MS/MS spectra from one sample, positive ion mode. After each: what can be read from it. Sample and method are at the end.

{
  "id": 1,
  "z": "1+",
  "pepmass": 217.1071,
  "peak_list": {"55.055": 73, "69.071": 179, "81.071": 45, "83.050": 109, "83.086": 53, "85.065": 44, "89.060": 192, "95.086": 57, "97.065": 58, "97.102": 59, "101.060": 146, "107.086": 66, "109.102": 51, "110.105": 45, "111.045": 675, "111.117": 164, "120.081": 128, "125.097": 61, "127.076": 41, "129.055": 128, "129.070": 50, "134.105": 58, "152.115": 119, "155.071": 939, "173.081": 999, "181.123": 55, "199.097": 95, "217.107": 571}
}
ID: Level 4: C10H17O5+. Retention time: 12.7 min.
Assigned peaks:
55.055: C4H7+ loss of C6H10O5
69.071: C5H9+ loss of C5H8O5
81.071: C6H9+ loss of C4H8O5
83.050: C5H7O+ loss of C5H10O4
83.086: C6H11+ loss of C4H6O5
85.065: C5H9O+ loss of C5H8O4
89.060: C4H9O2+ loss of C6H8O3
95.086: C7H11+ loss of C3H6O5
97.065: C6H9O+ loss of C4H8O4
97.102: C7H13+ loss of C3H4O5
101.060: C5H9O2+ loss of C5H8O3
107.086: C8H11+ loss of C2H6O5
109.102: C8H13+ loss of C2H4O5
111.045: C6H7O2+ loss of C4H10O3
111.117: C8H15+ loss of C2H2O5
125.097: C8H13O+ loss of C2H4O4
127.076: C7H11O2+ loss of C3H6O3
129.055: C6H9O3+ loss of C4H8O2
155.071: C8H11O3+ loss of C2H6O2
173.081: C8H13O4+ loss of C2H4O
199.097: C10H15O4+ loss of H2O
217.107: C10H17O5+ precursor

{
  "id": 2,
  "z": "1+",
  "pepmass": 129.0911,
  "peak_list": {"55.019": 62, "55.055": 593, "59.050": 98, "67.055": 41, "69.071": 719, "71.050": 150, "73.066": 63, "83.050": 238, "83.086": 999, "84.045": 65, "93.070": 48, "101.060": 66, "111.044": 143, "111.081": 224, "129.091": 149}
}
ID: C7H13O2+; most likely C7H12O2 as [M+H]+. No structure assigned. (p = 0.90). Retention time: 12.6 min.
Assigned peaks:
55.019: C3H3O+ loss of C4H10O
55.055: C4H7+ loss of C3H6O2
59.050: C3H7O+ loss of C4H6O
67.055: C5H7+ loss of C2H6O2
69.071: C5H9+ loss of C2H4O2
71.050: C4H7O+ loss of C3H6O
73.066: C4H9O+ loss of C3H4O
83.050: C5H7O+ loss of C2H6O
83.086: C6H11+ loss of CH2O2
93.070: C7H9+ loss of 2 H2O
101.060: C5H9O2+ loss of C2H4
111.081: C7H11O+ loss of H2O
129.091: C7H13O2+ precursor

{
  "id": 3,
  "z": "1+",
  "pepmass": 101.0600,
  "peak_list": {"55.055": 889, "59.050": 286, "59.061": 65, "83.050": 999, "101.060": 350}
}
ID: Composition C5H9O2+; not identified further. Class: Lactones. (p = 1.00). Retention time: 12.6 min.
Assigned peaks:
55.055: C4H7+ loss of CH2O2
59.050: C3H7O+ loss of C2H2O
83.050: C5H7O+ loss of H2O
101.060: C5H9O2+ precursor

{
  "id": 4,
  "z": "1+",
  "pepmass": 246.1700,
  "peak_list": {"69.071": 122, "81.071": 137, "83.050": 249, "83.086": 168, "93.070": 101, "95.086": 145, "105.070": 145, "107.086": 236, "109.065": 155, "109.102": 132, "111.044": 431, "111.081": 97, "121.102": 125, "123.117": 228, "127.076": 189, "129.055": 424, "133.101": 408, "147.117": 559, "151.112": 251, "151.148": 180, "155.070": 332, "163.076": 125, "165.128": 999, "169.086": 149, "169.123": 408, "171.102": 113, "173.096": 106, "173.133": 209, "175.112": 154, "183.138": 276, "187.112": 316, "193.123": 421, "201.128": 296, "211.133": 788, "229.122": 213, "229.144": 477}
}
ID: Composition C12H24NO4+; not identified further. (p = 1.00). Retention time: 12.6 min.
Assigned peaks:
69.071: C5H9+ loss of C7H15NO4
81.071: C6H9+ loss of C6H15NO4
83.050: C5H7O+ loss of C7H17NO3
83.086: C6H11+ loss of C6H13NO4
93.070: C7H9+ loss of C5H15NO4
95.086: C7H11+ loss of C5H13NO4
105.070: C8H9+ loss of C4H15NO4
107.086: C8H11+ loss of C4H13NO4
109.065: C7H9O+ loss of C5H15NO3
109.102: C8H13+ loss of C4H11NO4
111.044: C6H7O2+ loss of C6H17NO2
111.081: C7H11O+ loss of C5H13NO3
121.102: C9H13+ loss of C3H11NO4
123.117: C9H15+ loss of C3H9NO4
127.076: C7H11O2+ loss of C5H13NO2
129.055: C6H9O3+ loss of C6H15NO
133.101: C10H13+ loss of C2H11NO4
147.117: C11H15+ loss of CH9NO4
151.112: C10H15O+ loss of C2H9NO3
151.148: C11H19+ loss of CH5NO4
165.128: C11H17O+ loss of CH7NO3
169.086: C9H13O3+ loss of C3H11NO
169.123: C10H17O2+ loss of C2H7NO2
171.102: C9H15O3+ loss of C3H9NO
175.112: C12H15O+ loss of H9NO3
183.138: C11H19O2+ loss of CH5NO2
193.123: C12H17O2+ loss of 2 H2O + NH3
211.133: C12H19O3+ loss of H2O + NH3
229.144: C12H21O4+ loss of NH3

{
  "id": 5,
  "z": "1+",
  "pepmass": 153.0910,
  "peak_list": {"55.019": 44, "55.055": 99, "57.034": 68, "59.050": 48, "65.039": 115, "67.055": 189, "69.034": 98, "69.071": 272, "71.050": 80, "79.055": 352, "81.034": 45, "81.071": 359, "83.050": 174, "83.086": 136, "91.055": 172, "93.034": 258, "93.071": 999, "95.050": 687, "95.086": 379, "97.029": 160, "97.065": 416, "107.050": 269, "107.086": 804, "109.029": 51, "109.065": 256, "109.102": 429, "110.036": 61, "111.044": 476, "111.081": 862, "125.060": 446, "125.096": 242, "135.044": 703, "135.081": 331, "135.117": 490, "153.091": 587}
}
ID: Composition C9H13O2+; not identified further. (p = 1.00). Retention time: 12.6 min.
Assigned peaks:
55.019: C3H3O+ loss of C6H10O
55.055: C4H7+ loss of C5H6O2
57.034: C3H5O+ loss of C6H8O
59.050: C3H7O+ loss of C6H6O
65.039: C5H5+ loss of C4H8O2
67.055: C5H7+ loss of C4H6O2
69.034: C4H5O+ loss of C5H8O
69.071: C5H9+ loss of C4H4O2
71.050: C4H7O+ loss of C5H6O
79.055: C6H7+ loss of C3H6O2
81.034: C5H5O+ loss of C4H8O
81.071: C6H9+ loss of C3H4O2
83.050: C5H7O+ loss of C4H6O
83.086: C6H11+ loss of C3H2O2
91.055: C7H7+ loss of C2H6O2
93.034: C6H5O+ loss of C3H8O
93.071: C7H9+ loss of C2H4O2
95.050: C6H7O+ loss of C3H6O
95.086: C7H11+ loss of C2H2O2
97.029: C5H5O2+ loss of C4H8
97.065: C6H9O+ loss of C3H4O
107.050: C7H7O+ loss of C2H6O
107.086: C8H11+ loss of CH2O2
109.029: C6H5O2+ loss of C3H8
109.065: C7H9O+ loss of C2H4O
109.102: C8H13+ loss of CO2
111.044: C6H7O2+ loss of C3H6
111.081: C7H11O+ loss of C2H2O
125.060: C7H9O2+ loss of C2H4
125.096: C8H13O+ loss of CO
135.081: C9H11O+ loss of H2O
153.091: C9H13O2+ precursor

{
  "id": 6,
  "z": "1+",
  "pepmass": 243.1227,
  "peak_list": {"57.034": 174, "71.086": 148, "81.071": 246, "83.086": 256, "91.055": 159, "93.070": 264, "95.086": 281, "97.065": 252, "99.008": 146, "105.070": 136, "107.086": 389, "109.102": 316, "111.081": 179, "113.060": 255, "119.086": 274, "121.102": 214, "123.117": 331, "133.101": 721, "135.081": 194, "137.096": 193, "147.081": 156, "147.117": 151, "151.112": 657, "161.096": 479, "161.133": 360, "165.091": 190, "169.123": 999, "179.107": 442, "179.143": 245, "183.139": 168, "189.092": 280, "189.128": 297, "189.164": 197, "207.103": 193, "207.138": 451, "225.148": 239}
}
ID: C12H19O5+; most likely C12H18O5 as [M+H]+. No structure assigned. (p = 0.75). Retention time: 12.6 min.
Assigned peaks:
57.034: C3H5O+ loss of C9H14O4
71.086: C5H11+ loss of C7H8O5
81.071: C6H9+ loss of C6H10O5
83.086: C6H11+ loss of C6H8O5
91.055: C7H7+ loss of C5H12O5
93.070: C7H9+ loss of C5H10O5
95.086: C7H11+ loss of C5H8O5
97.065: C6H9O+ loss of C6H10O4
99.008: C4H3O3+ loss of C8H16O2
105.070: C8H9+ loss of C4H10O5
107.086: C8H11+ loss of C4H8O5
109.102: C8H13+ loss of C4H6O5
111.081: C7H11O+ loss of C5H8O4
113.060: C6H9O2+ loss of C6H10O3
119.086: C9H11+ loss of C3H8O5
121.102: C9H13+ loss of C3H6O5
123.117: C9H15+ loss of C3H4O5
133.101: C10H13+ loss of C2H6O5
135.081: C9H11O+ loss of C3H8O4
137.096: C9H13O+ loss of C3H6O4
147.081: C10H11O+ loss of C2H8O4
147.117: C11H15+ loss of CH4O5
151.112: C10H15O+ loss of C2H4O4
161.096: C11H13O+ loss of CH6O4
165.091: C10H13O2+ loss of C2H6O3
169.123: C10H17O2+ loss of C2H2O3
179.107: C11H15O2+ loss of CH2O2 + H2O
189.092: C12H13O2+ loss of 3 H2O
207.103: C12H15O3+ loss of 2 H2O

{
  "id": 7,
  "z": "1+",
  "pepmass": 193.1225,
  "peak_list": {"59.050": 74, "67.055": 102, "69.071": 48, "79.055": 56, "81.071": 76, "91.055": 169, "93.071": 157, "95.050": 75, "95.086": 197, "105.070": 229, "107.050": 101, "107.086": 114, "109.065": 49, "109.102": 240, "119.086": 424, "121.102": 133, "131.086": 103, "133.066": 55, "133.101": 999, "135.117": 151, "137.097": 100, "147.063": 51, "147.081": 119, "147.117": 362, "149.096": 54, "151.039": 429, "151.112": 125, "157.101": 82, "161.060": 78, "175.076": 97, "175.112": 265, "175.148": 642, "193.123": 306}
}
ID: Composition C12H17O2+; not identified further. (p = 1.00). Retention time: 12.7 min.
Assigned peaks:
59.050: C3H7O+ loss of C9H10O
67.055: C5H7+ loss of C7H10O2
69.071: C5H9+ loss of C7H8O2
79.055: C6H7+ loss of C6H10O2
81.071: C6H9+ loss of C6H8O2
91.055: C7H7+ loss of C5H10O2
93.071: C7H9+ loss of C5H8O2
95.050: C6H7O+ loss of C6H10O
95.086: C7H11+ loss of C5H6O2
105.070: C8H9+ loss of C4H8O2
107.050: C7H7O+ loss of C5H10O
107.086: C8H11+ loss of C4H6O2
109.065: C7H9O+ loss of C5H8O
109.102: C8H13+ loss of C4H4O2
119.086: C9H11+ loss of C3H6O2
121.102: C9H13+ loss of C3H4O2
131.086: C10H11+ loss of C2H6O2
133.066: C9H9O+ loss of C3H8O
133.101: C10H13+ loss of C2H4O2
135.117: C10H15+ loss of C2H2O2
137.097: C9H13O+ loss of C3H4O
147.081: C10H11O+ loss of C2H6O
147.117: C11H15+ loss of CH2O2
149.096: C10H13O+ loss of C2H4O
151.112: C10H15O+ loss of C2H2O
157.101: C12H13+ loss of 2 H2O
175.112: C12H15O+ loss of H2O
193.123: C12H17O2+ precursor

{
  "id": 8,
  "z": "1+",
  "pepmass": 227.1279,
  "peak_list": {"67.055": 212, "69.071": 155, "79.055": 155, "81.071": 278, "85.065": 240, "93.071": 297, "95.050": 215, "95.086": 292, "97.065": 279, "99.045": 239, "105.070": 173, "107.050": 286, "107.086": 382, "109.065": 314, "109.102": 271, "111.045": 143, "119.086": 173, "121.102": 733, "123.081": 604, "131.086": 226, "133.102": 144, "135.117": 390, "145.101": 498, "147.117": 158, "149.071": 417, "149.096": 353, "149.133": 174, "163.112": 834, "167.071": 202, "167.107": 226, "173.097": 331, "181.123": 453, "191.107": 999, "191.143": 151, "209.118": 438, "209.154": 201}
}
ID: C12H19O4+; most likely C12H18O4 as [M+H]+. No structure assigned. (p = 0.81). Retention time: 12.7 min.
Assigned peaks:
67.055: C5H7+ loss of C7H12O4
69.071: C5H9+ loss of C7H10O4
79.055: C6H7+ loss of C6H12O4
81.071: C6H9+ loss of C6H10O4
85.065: C5H9O+ loss of C7H10O3
93.071: C7H9+ loss of C5H10O4
95.050: C6H7O+ loss of C6H12O3
95.086: C7H11+ loss of C5H8O4
97.065: C6H9O+ loss of C6H10O3
99.045: C5H7O2+ loss of C7H12O2
105.070: C8H9+ loss of C4H10O4
107.050: C7H7O+ loss of C5H12O3
107.086: C8H11+ loss of C4H8O4
109.065: C7H9O+ loss of C5H10O3
109.102: C8H13+ loss of C4H6O4
111.045: C6H7O2+ loss of C6H12O2
119.086: C9H11+ loss of C3H8O4
121.102: C9H13+ loss of C3H6O4
123.081: C8H11O+ loss of C4H8O3
131.086: C10H11+ loss of C2H8O4
133.102: C10H13+ loss of C2H6O4
135.117: C10H15+ loss of C2H4O4
145.101: C11H13+ loss of CH6O4
147.117: C11H15+ loss of CH4O4
149.096: C10H13O+ loss of C2H6O3
149.133: C11H17+ loss of CH2O4
163.112: C11H15O+ loss of CH2O2 + H2O
167.071: C9H11O3+ loss of C3H8O
167.107: C10H15O2+ loss of C2H4O2
173.097: C12H13O+ loss of 3 H2O
181.123: C11H17O2+ loss of CH2O2
191.107: C12H15O2+ loss of 2 H2O
209.118: C12H17O3+ loss of H2O

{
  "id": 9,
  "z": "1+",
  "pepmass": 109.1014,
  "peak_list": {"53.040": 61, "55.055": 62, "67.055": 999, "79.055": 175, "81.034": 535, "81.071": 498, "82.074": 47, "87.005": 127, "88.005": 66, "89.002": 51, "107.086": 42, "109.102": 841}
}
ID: Composition C8H13+; not identified further. (p = 0.97). Retention time: 12.7 min.
Assigned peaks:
53.040: C4H5+ loss of C4H8
55.055: C4H7+ loss of C4H6
67.055: C5H7+ loss of C3H6
79.055: C6H7+ loss of C2H6
81.071: C6H9+ loss of C2H4
109.102: C8H13+ precursor

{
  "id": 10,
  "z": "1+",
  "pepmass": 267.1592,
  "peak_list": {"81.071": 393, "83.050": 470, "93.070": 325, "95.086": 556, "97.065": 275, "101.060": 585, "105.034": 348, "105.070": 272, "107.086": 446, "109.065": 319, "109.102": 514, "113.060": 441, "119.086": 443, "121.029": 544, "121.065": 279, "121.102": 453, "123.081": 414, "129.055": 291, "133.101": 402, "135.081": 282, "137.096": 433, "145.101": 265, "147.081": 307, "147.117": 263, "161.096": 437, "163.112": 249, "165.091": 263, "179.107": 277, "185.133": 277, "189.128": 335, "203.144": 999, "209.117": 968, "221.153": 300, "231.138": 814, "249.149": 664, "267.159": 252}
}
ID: Composition C15H23O4+; not identified further. (p = 1.00). Retention time: 12.7 min.
Assigned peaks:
81.071: C6H9+ loss of C9H14O4
83.050: C5H7O+ loss of C10H16O3
93.070: C7H9+ loss of C8H14O4
95.086: C7H11+ loss of C8H12O4
97.065: C6H9O+ loss of C9H14O3
101.060: C5H9O2+ loss of C10H14O2
105.034: C7H5O+ loss of C8H18O3
105.070: C8H9+ loss of C7H14O4
107.086: C8H11+ loss of C7H12O4
109.065: C7H9O+ loss of C8H14O3
109.102: C8H13+ loss of C7H10O4
113.060: C6H9O2+ loss of C9H14O2
119.086: C9H11+ loss of C6H12O4
121.029: C7H5O2+ loss of C8H18O2
121.065: C8H9O+ loss of C7H14O3
121.102: C9H13+ loss of C6H10O4
123.081: C8H11O+ loss of C7H12O3
129.055: C6H9O3+ loss of C9H14O
133.101: C10H13+ loss of C5H10O4
135.081: C9H11O+ loss of C6H12O3
137.096: C9H13O+ loss of C6H10O3
145.101: C11H13+ loss of C4H10O4
147.081: C10H11O+ loss of C5H12O3
147.117: C11H15+ loss of C4H8O4
161.096: C11H13O+ loss of C4H10O3
163.112: C11H15O+ loss of C4H8O3
165.091: C10H13O2+ loss of C5H10O2
179.107: C11H15O2+ loss of C4H8O2
185.133: C14H17+ loss of CH6O4
189.128: C13H17O+ loss of C2H6O3
203.144: C14H19O+ loss of CH2O2 + H2O
209.117: C12H17O3+ loss of C3H6O
231.138: C15H19O2+ loss of 2 H2O
249.149: C15H21O3+ loss of H2O
267.159: C15H23O4+ precursor

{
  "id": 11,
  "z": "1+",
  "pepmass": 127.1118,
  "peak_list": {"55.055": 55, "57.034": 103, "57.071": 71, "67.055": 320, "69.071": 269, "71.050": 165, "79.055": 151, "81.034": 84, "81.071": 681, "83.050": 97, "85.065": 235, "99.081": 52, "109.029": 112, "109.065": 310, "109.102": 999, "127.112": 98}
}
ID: Composition C8H15O+; not identified further. (p = 1.00). Retention time: 12.6 min.
Assigned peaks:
55.055: C4H7+ loss of C4H8O
57.034: C3H5O+ loss of C5H10
57.071: C4H9+ loss of C4H6O
67.055: C5H7+ loss of C3H8O
69.071: C5H9+ loss of C3H6O
71.050: C4H7O+ loss of C4H8
79.055: C6H7+ loss of C2H8O
81.071: C6H9+ loss of C2H6O
83.050: C5H7O+ loss of C3H8
85.065: C5H9O+ loss of C3H6
99.081: C6H11O+ loss of C2H4
109.102: C8H13+ loss of H2O
127.112: C8H15O+ precursor

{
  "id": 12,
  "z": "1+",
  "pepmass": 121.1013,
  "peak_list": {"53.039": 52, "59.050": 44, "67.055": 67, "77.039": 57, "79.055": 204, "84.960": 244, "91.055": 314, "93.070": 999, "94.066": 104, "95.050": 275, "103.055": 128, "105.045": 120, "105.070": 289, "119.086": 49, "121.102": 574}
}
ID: Composition C9H13+; not identified further. (p = 1.00). Retention time: 12.6 min.
Ranked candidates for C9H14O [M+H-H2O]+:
2-methylocta-3,5,7-trien-2-ol, C=CC=CC=CC(C)(C)O: 6%
nona-3,5,7-trien-2-ol, CC=CC=CC=CC(C)O: 6%
2,6-dimethylhept-5-en-3-yn-2-ol, CC(C)=CC#CC(C)(C)O: 4%
not listed: 84%
Assigned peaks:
53.039: C4H5+ loss of C5H8
67.055: C5H7+ loss of C4H6
77.039: C6H5+ loss of C3H8
79.055: C6H7+ loss of C3H6
91.055: C7H7+ loss of C2H6
93.070: C7H9+ loss of C2H4
105.070: C8H9+ loss of CH4
121.102: C9H13+ precursor

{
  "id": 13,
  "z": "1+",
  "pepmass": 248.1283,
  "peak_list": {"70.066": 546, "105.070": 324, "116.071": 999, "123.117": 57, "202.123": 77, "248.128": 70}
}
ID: Level 2: C14H17NO3 | [M+H]+ | c1(CCC(=O)N2CCCC2C(=O)O)ccccc1 Stereochemistry is not determined. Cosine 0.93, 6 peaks. Retention time: 12.7 min.
Assigned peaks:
70.066: C4H8N+ pyrrolinium (proline/pyrrolidine immonium)
105.070: C8H9+ (*CCc1ccccc1)
116.071: C5H10NO2+ (*N1CCCC1C(=O)O)
202.123: C13H16NO+ loss of CH2O2
248.128: C14H18NO3+ precursor

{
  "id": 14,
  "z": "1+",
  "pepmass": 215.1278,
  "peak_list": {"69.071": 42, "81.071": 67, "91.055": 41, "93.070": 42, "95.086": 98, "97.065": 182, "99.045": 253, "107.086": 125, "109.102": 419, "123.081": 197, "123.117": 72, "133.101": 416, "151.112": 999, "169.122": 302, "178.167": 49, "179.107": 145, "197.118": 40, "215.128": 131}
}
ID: C11H19O4+; most likely C11H18O4 as [M+H]+. No structure assigned. (p = 0.82). Retention time: 12.7 min.
Assigned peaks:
69.071: C5H9+ loss of C6H10O4
81.071: C6H9+ loss of C5H10O4
91.055: C7H7+ loss of C4H12O4
93.070: C7H9+ loss of C4H10O4
95.086: C7H11+ loss of C4H8O4
97.065: C6H9O+ loss of C5H10O3
99.045: C5H7O2+ loss of C6H12O2
107.086: C8H11+ loss of C3H8O4
109.102: C8H13+ loss of C3H6O4
123.081: C8H11O+ loss of C3H8O3
123.117: C9H15+ loss of C2H4O4
133.101: C10H13+ loss of CH6O4
151.112: C10H15O+ loss of CH2O2 + H2O
169.122: C10H17O2+ loss of CH2O2
179.107: C11H15O2+ loss of 2 H2O
197.118: C11H17O3+ loss of H2O
215.128: C11H19O4+ precursor

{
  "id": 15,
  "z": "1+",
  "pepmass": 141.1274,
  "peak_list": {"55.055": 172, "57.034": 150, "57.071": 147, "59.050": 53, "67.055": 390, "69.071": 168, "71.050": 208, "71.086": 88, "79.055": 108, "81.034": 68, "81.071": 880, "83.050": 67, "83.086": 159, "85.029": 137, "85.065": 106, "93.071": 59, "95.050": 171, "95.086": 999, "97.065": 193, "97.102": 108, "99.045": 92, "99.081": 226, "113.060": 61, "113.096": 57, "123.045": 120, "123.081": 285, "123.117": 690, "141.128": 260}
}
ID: Composition C9H17O+; not identified further. (p = 1.00). Retention time: 12.7 min.
Assigned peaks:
55.055: C4H7+ loss of C5H10O
57.034: C3H5O+ loss of C6H12
57.071: C4H9+ loss of C5H8O
59.050: C3H7O+ loss of C6H10
67.055: C5H7+ loss of C4H10O
69.071: C5H9+ loss of C4H8O
71.050: C4H7O+ loss of C5H10
71.086: C5H11+ loss of C4H6O
79.055: C6H7+ loss of C3H10O
81.071: C6H9+ loss of C3H8O
83.050: C5H7O+ loss of C4H10
83.086: C6H11+ loss of C3H6O
85.065: C5H9O+ loss of C4H8
93.071: C7H9+ loss of C2H8O
95.086: C7H11+ loss of C2H6O
97.065: C6H9O+ loss of C3H8
97.102: C7H13+ loss of C2H4O
99.081: C6H11O+ loss of C3H6
113.096: C7H13O+ loss of C2H4
123.117: C9H15+ loss of H2O
141.128: C9H17O+ precursor

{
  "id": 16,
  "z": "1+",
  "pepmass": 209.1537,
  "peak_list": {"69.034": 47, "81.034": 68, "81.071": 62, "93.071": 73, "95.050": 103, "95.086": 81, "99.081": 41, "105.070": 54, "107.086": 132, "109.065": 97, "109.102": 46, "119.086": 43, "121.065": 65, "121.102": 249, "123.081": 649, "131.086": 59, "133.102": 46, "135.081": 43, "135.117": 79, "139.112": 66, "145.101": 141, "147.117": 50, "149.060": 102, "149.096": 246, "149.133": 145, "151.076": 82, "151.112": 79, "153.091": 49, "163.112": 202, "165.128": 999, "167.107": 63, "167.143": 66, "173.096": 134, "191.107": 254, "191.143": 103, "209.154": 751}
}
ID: Composition C13H21O2+; not identified further. (p = 1.00). Retention time: 12.7 min.
Assigned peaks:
69.034: C4H5O+ loss of C9H16O
81.034: C5H5O+ loss of C8H16O
81.071: C6H9+ loss of C7H12O2
93.071: C7H9+ loss of C6H12O2
95.050: C6H7O+ loss of C7H14O
95.086: C7H11+ loss of C6H10O2
99.081: C6H11O+ loss of C7H10O
105.070: C8H9+ loss of C5H12O2
107.086: C8H11+ loss of C5H10O2
109.065: C7H9O+ loss of C6H12O
109.102: C8H13+ loss of C5H8O2
119.086: C9H11+ loss of C4H10O2
121.065: C8H9O+ loss of C5H12O
121.102: C9H13+ loss of C4H8O2
123.081: C8H11O+ loss of C5H10O
131.086: C10H11+ loss of C3H10O2
133.102: C10H13+ loss of C3H8O2
135.081: C9H11O+ loss of C4H10O
135.117: C10H15+ loss of C3H6O2
139.112: C9H15O+ loss of C4H6O
145.101: C11H13+ loss of C2H8O2
147.117: C11H15+ loss of C2H6O2
149.096: C10H13O+ loss of C3H8O
149.133: C11H17+ loss of C2H4O2
151.076: C9H11O2+ loss of C4H10
151.112: C10H15O+ loss of C3H6O
153.091: C9H13O2+ loss of C4H8
163.112: C11H15O+ loss of C2H6O
165.128: C11H17O+ loss of C2H4O
167.107: C10H15O2+ loss of C3H6
167.143: C11H19O+ loss of C2H2O
191.143: C13H19O+ loss of H2O
209.154: C13H21O2+ precursor

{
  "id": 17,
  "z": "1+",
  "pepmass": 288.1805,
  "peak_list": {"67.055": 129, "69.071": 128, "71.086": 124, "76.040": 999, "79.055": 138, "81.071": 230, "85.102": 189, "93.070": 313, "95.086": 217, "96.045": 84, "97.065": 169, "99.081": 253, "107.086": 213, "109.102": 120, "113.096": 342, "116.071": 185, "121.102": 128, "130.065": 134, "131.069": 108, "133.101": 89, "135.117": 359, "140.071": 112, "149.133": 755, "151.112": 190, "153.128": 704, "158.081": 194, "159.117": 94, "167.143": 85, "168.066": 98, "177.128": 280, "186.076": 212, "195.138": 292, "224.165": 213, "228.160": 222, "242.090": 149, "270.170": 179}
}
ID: C14H26NO5+; most likely C14H25NO5 as [M+H]+. No structure assigned. (p = 0.91). Retention time: 12.7 min.
Assigned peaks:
67.055: C5H7+
69.071: C5H9+
71.086: C5H11+
76.040: C2H6NO2+
79.055: C6H7+
81.071: C6H9+
85.102: C6H13+
93.070: C7H9+ loss of C7H17NO5
95.086: C7H11+ loss of C7H15NO5
96.045: C5H6NO+ loss of C9H20O4
97.065: C6H9O+ loss of C8H17NO4
99.081: C6H11O+ loss of C8H15NO4
107.086: C8H11+ loss of C6H15NO5
109.102: C8H13+ loss of C6H13NO5
113.096: C7H13O+ loss of C7H13NO4
116.071: C5H10NO2+ loss of C9H16O3
121.102: C9H13+ loss of C5H13NO5
130.065: C9H8N+ loss of C5H18O5
133.101: C10H13+ loss of C4H13NO5
135.117: C10H15+ loss of C4H11NO5
140.071: C7H10NO2+ loss of C7H16O3
149.133: C11H17+ loss of C3H9NO5
151.112: C10H15O+ loss of C4H11NO4
153.128: C10H17O+ loss of C4H9NO4
158.081: C7H12NO3+ loss of C7H14O2
159.117: C12H15+ loss of C2H11NO5
167.143: C11H19O+ loss of C3H7NO4
177.128: C12H17O+ loss of C2H9NO4
186.076: C8H12NO4+ loss of C6H14O
195.138: C12H19O2+ loss of C2H7NO3
224.165: C13H22NO2+ loss of CH2O2 + H2O
228.160: C12H22NO3+ loss of C2H4O2
270.170: C14H24NO4+ loss of H2O

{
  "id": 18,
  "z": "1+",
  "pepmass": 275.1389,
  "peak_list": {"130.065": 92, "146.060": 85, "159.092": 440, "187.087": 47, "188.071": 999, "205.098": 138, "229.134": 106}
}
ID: C15H19N2O3+; most likely C15H18N2O3 as [M+H]+. No structure assigned. (p = 0.99). Retention time: 12.6 min.
Ranked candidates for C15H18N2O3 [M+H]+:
3-(1H-indol-3-yl)-2-(2-methylpropanamido)propanoic acid, CC(C)C(=O)NC(Cc1c[nH]c2ccccc12)C(=O)O: 7%
C4:0 N-Acyl Tryptophan, CCCC(=O)NC(Cc1c[nH]c2ccccc12)C(=O)O (in silico): 5%
not listed: 88%
Assigned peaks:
130.065: C9H8N+ loss of C6H11NO3
146.060: C9H8NO+ loss of C6H11NO2
159.092: C10H11N2+ loss of C5H8O3
187.087: C11H11N2O+ loss of C4H8O2
188.071: C11H10NO2+ loss of C4H9NO
205.098: C11H13N2O2+ loss of C4H6O
229.134: C14H17N2O+ loss of CH2O2

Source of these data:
Source given for the study: C57BL/6
Acquired on: Q-Exactive
Study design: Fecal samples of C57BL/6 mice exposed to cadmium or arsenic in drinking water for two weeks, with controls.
Sample metadata: method: nanoLC Q-Exactive positive DDA
Project: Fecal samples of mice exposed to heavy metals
